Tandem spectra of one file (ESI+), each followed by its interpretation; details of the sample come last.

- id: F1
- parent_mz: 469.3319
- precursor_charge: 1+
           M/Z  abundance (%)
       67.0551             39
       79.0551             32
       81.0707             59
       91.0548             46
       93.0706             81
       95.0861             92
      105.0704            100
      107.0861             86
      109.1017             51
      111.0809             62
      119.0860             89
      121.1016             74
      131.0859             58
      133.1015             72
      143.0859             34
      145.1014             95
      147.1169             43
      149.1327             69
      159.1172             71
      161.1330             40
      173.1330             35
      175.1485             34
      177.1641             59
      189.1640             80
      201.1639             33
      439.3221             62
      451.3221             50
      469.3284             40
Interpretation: Likely formula C30H44O4 ([M+H]+, ion C30H45O4+). CE 27.5.
Peak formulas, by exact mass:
- 67.0551: C5H7+
- 79.0551: C6H7+
- 81.0707: C6H9+
- 91.0548: C7H7+
- 93.0706: C7H9+
- 95.0861: C7H11+
- 105.0704: C8H9+
- 107.0861: C8H11+
- 109.1017: C8H13+
- 111.0809: C7H11O+
- 119.0860: C9H11+
- 121.1016: C9H13+
- 131.0859: C10H11+
- 133.1015: C10H13+
- 143.0859: C11H11+
- 145.1014: C11H13+
- 147.1169: C11H15+
- 149.1327: C11H17+
- 159.1172: C12H15+
- 161.1330: C12H17+
- 173.1330: C13H17+
- 175.1485: C13H19+
- 177.1641: C13H21+
- 189.1640: C14H21+
- 201.1639: C15H21+
- 439.3221: C29H43O3+ loss of CH2O
- 451.3221: C30H43O3+ loss of H2O
- 469.3284: C30H45O4+ (precursor)
Ranked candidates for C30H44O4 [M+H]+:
- CC1(C(=O)O)CCC2(C)CCC3(C)C(=C2C1)CC(=O)C1C2(C)CCC(=O)C(C)(C)C2CCC13C 8%
- CC1(C)CCC23CCC4(C)C(CCC5C6(C)CC(=O)C(=O)C(C)(C)C6CCC54C)C2C1OC3=O 3%
- something else 89%

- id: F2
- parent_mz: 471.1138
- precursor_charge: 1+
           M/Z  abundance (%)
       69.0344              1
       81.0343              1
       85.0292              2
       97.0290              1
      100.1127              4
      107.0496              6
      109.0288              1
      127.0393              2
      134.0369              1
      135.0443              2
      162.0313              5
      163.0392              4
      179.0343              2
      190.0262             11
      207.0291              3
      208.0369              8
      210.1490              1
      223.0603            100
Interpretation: Composition C20H23O13+; not identified further. CE 27.5.
Peak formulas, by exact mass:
- 107.0496: C7H7O+
- 163.0392: C9H7O3+
- 190.0262: C10H6O4+•
- 223.0603: C11H11O5+

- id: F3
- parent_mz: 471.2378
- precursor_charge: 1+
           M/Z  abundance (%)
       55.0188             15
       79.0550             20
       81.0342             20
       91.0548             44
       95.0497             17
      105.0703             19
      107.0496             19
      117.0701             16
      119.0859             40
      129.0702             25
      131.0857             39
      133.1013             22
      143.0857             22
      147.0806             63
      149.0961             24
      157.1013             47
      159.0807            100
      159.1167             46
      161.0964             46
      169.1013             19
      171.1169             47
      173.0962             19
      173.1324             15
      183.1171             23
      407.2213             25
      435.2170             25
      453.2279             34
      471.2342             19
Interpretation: Composition C27H35O7+; not identified further. CE 27.5.
Peak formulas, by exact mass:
- 55.0188: C3H3O+
- 79.0550: C6H7+
- 81.0342: C5H5O+
- 91.0548: C7H7+
- 95.0497: C6H7O+
- 105.0703: C8H9+
- 107.0496: C7H7O+
- 117.0701: C9H9+
- 119.0859: C9H11+
- 129.0702: C10H9+
- 131.0857: C10H11+
- 133.1013: C10H13+
- 143.0857: C11H11+
- 147.0806: C10H11O+
- 149.0961: C10H13O+
- 157.1013: C12H13+
- 159.0807: C11H11O+
- 159.1167: C12H15+
- 161.0964: C11H13O+
- 169.1013: C13H13+
- 171.1169: C13H15+
- 173.0962: C12H13O+
- 173.1324: C13H17+
- 183.1171: C14H15+
- 435.2170: C27H31O5+ loss of 2 H2O
- 453.2279: C27H33O6+ loss of H2O
- 471.2342: C27H35O7+ (precursor)

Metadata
Species named by the depositors: Melia azedarach
Mass spectrometer: Q Exactive
Data set: Reference metabolome of Melia azedarach, several tissues, redundant spectra removed
